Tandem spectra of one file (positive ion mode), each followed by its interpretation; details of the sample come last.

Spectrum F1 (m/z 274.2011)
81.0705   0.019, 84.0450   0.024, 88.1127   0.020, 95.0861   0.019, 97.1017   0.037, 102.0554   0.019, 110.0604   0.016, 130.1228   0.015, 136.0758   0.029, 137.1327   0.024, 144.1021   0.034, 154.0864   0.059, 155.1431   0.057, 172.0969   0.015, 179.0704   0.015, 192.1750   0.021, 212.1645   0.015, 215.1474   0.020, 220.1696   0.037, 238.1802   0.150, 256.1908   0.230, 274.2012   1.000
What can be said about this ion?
Likely formula C14H27NO4 ([M+H]+, ion C14H28NO4+). Estimated probability 0.82. tR 3.1 min.
Fragment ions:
- 274.2012: C14H28NO4+ (precursor)
- 256.1908: C14H26NO3+ (H2O lost)
- 238.1802: C14H24NO2+ (2 H2O lost)
- 220.1696: C14H22NO+ (3 H2O lost)
- 212.1645: C12H22NO2+ (C2H6O2 lost)
- 192.1750: C13H22N+ (CH6O4 lost)
- 172.0969: C8H14NO3+ (C6H14O lost)
- 155.1431: C10H19O+ (C4H9NO3 lost)
- 144.1021: C7H14NO2+ (C7H14O2 lost)
- 137.1327: C10H17+ (C4H11NO4 lost)
- 136.0758: C8H10NO+ (C6H18O3 lost)
- 130.1228: C7H16NO+ (C7H12O3 lost)
- 110.0604: C6H8NO+ (C8H20O3 lost)
- 102.0554: C4H8NO2+ (C10H20O2 lost)
- 97.1017: C7H13+ (C7H15NO4 lost)
- 95.0861: C7H11+ (C7H17NO4 lost)
- 88.1127: C5H14N+ (C9H14O4 lost)
- 84.0450: C4H6NO+ (C10H22O3 lost)
- 81.0705: C6H9+ (C8H19NO4 lost)

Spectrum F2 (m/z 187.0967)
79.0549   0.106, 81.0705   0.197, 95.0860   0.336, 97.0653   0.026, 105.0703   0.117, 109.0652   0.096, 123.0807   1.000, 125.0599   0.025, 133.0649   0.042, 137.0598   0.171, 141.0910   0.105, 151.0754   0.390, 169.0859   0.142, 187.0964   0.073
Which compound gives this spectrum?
Likely formula C9H14O4 ([M+H]+, ion C9H15O4+). Estimated probability 0.82. tR 3.1 min.
Fragment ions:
- 187.0964: C9H15O4+ (precursor)
- 169.0859: C9H13O3+ (H2O lost)
- 151.0754: C9H11O2+ (2 H2O lost)
- 141.0910: C8H13O2+ (CH2O2 lost)
- 137.0598: C8H9O2+ (CH6O2 lost)
- 133.0649: C9H9O+ (3 H2O lost)
- 123.0807: C8H11O+ (CH2O2 + H2O lost)
- 109.0652: C7H9O+ (C2H6O3 lost)
- 105.0703: C8H9+ (CH6O4 lost)
- 95.0860: C7H11+ (C2H4O4 lost)
- 81.0705: C6H9+ (C3H6O4 lost)
- 79.0549: C6H7+ (C3H8O4 lost)

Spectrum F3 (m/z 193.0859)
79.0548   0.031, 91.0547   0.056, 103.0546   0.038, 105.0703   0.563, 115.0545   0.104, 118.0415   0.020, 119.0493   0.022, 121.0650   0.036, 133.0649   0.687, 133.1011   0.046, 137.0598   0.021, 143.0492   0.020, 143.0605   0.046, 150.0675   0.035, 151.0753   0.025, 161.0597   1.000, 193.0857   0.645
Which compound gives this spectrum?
Ion formula C11H13O3+; adduct and structure open. Estimated probability 1.00. tR 3.1 min.
Fragment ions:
- 193.0857: C11H13O3+ (precursor)
- 161.0597: C10H9O2+ (CH4O lost)
- 133.0649: C9H9O+ (C2H4O2 lost)
- 115.0545: C9H7+ (C2H6O3 lost)
- 105.0703: C8H9+ (C3H4O3 lost)
- 91.0547: C7H7+ (C4H6O3 lost)

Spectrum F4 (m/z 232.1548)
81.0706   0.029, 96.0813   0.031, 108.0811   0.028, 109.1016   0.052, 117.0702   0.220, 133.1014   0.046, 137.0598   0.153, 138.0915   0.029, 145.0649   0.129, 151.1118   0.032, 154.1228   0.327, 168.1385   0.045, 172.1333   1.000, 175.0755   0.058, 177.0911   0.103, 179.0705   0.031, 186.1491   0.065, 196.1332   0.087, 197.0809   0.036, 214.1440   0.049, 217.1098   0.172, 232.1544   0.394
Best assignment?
Ion formula C11H22NO4+; adduct and structure open. Estimated probability 1.00. tR 3.2 min.
Fragment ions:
- 232.1544: C11H22NO4+ (precursor)
- 214.1440: C11H20NO3+ (H2O lost)
- 196.1332: C11H18NO2+ (2 H2O lost)
- 186.1491: C10H20NO2+ (CH2O2 lost)
- 172.1333: C9H18NO2+ (C2H4O2 lost)
- 168.1385: C10H18NO+ (CH2O2 + H2O lost)
- 154.1228: C9H16NO+ (C2H6O3 lost)
- 137.0598: C8H9O2+ (C3H13NO2 lost)
- 133.1014: C10H13+ (CH9NO4 lost)
- 117.0702: C9H9+ (C2H13NO4 lost)
- 109.1016: C8H13+ (C3H9NO4 lost)

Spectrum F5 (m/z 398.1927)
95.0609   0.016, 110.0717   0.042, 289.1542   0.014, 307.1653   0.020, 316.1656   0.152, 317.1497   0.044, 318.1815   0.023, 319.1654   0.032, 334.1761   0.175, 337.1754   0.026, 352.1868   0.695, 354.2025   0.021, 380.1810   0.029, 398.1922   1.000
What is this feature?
Tentative composition C18H28N3O7+. Estimated probability 0.64. tR 3.2 min.
Fragment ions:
- 398.1922: C18H28N3O7+ (precursor)
- 380.1810: C18H26N3O6+ (H2O lost)
- 352.1868: C17H26N3O5+ (CH2O2 lost)
- 334.1761: C17H24N3O4+ (CH2O2 + H2O lost)
- 319.1654: C17H23N2O4+ (CH5NO3 lost)
- 317.1497: C17H21N2O4+ (CH7NO3 lost)
- 316.1656: C17H22N3O3+ (CH6O4 lost)
- 110.0717: C5H8N3+

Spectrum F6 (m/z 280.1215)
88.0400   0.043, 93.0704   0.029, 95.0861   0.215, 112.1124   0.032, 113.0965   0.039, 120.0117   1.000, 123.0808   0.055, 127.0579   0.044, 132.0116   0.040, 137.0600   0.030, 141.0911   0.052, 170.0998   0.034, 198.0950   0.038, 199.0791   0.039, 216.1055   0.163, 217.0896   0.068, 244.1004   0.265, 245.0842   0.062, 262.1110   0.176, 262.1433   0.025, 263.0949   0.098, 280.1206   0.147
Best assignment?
Likely formula C11H21NO5S ([M+H]+, ion C11H22NO5S+). Estimated probability 0.99. tR 3.3 min.
Ranked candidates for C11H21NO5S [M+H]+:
- CCCCCC(O)C(SCC(N)C(=O)O)C(=O)O (in silico) 15%
- not listed 85%
Fragment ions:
- 280.1206: C11H22NO5S+ (precursor)
- 263.0949: C11H19O5S+ (NH3 lost)
- 262.1110: C11H20NO4S+ (H2O lost)
- 245.0842: C11H17O4S+ (H2O + NH3 lost)
- 244.1004: C11H18NO3S+ (2 H2O lost)
- 217.0896: C10H17O3S+ (CH5NO2 lost)
- 216.1055: C10H18NO2S+ (CH2O2 + H2O lost)
- 141.0911: C8H13O2+ (C3H9NO3S lost)
- 127.0579: C7H11S+ (C4H11NO5 lost)
- 123.0808: C8H11O+ (C3H11NO4S lost)
- 120.0117: C3H6NO2S+ (C8H16O3 lost)
- 95.0861: C7H11+ (C4H11NO5S lost)
- 88.0400: C3H6NO2+ (C8H16O3S lost)

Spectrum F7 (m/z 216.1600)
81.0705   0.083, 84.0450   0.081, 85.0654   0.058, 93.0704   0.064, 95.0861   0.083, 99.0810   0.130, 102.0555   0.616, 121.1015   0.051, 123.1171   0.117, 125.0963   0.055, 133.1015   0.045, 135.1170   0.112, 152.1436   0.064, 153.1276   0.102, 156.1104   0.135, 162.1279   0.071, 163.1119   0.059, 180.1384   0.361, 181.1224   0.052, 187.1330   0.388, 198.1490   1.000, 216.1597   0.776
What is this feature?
Likely formula C11H21NO3 ([M+H]+, ion C11H22NO3+). Estimated probability 0.82. tR 3.3 min.
Fragment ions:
- 216.1597: C11H22NO3+ (precursor)
- 198.1490: C11H20NO2+ (H2O lost)
- 187.1330: C10H19O3+ (CH3N lost)
- 181.1224: C11H17O2+ (H2O + NH3 lost)
- 180.1384: C11H18NO+ (2 H2O lost)
- 163.1119: C11H15O+ (2 H2O + NH3 lost)
- 162.1279: C11H16N+ (3 H2O lost)
- 153.1276: C10H17O+ (CH5NO2 lost)
- 152.1436: C10H18N+ (CH2O2 + H2O lost)
- 135.1170: C10H15+ (CH7NO3 lost)
- 133.1015: C10H13+ (CH9NO3 lost)
- 125.0963: C8H13O+ (C3H9NO2 lost)
- 123.1171: C9H15+ (C2H7NO3 lost)
- 121.1015: C9H13+ (C2H9NO3 lost)
- 102.0555: C4H8NO2+ (C7H14O lost)
- 99.0810: C6H11O+ (C5H11NO2 lost)
- 95.0861: C7H11+ (C4H11NO3 lost)
- 93.0704: C7H9+ (C4H13NO3 lost)
- 85.0654: C5H9O+ (C6H13NO2 lost)
- 84.0450: C4H6NO+ (C7H16O2 lost)
- 81.0705: C6H9+ (C5H13NO3 lost)

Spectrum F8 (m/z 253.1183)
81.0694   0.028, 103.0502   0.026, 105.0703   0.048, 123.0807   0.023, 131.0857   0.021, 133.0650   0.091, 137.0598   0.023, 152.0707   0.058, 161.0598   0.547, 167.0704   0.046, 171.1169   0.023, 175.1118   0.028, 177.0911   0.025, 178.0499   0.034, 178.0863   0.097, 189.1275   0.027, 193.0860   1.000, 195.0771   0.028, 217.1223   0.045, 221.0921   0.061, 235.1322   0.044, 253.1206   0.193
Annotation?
Likely formula C12H16N2O4 ([M+H]+, ion C12H17N2O4+). Estimated probability 0.94. tR 3.4 min.
Fragment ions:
- 253.1206: C12H17N2O4+ (precursor)
- 221.0921: C11H13N2O3+ (CH4O lost)
- 193.0860: C11H13O3+ (CH4N2O lost)
- 178.0863: C10H12NO2+ (C2H5NO2 lost)
- 167.0704: C9H11O3+ (C3H6N2O lost)
- 161.0598: C10H9O2+ (C2H8N2O2 lost)
- 152.0707: C8H10NO2+ (C4H7NO2 lost)
- 133.0650: C9H9O+ (C3H8N2O3 lost)
- 105.0703: C8H9+ (C4H8N2O4 lost)

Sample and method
Sample origin: Mus musculus
Mass spectrometer: Q Exactive
Study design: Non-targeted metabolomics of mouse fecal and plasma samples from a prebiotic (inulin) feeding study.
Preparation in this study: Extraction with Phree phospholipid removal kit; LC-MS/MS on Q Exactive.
Treatment: inulin prebiotic
Extract: Phree phospholipid removal kit
Project: Plasma and Fecal Samples
Tags: metabolomics, plasma
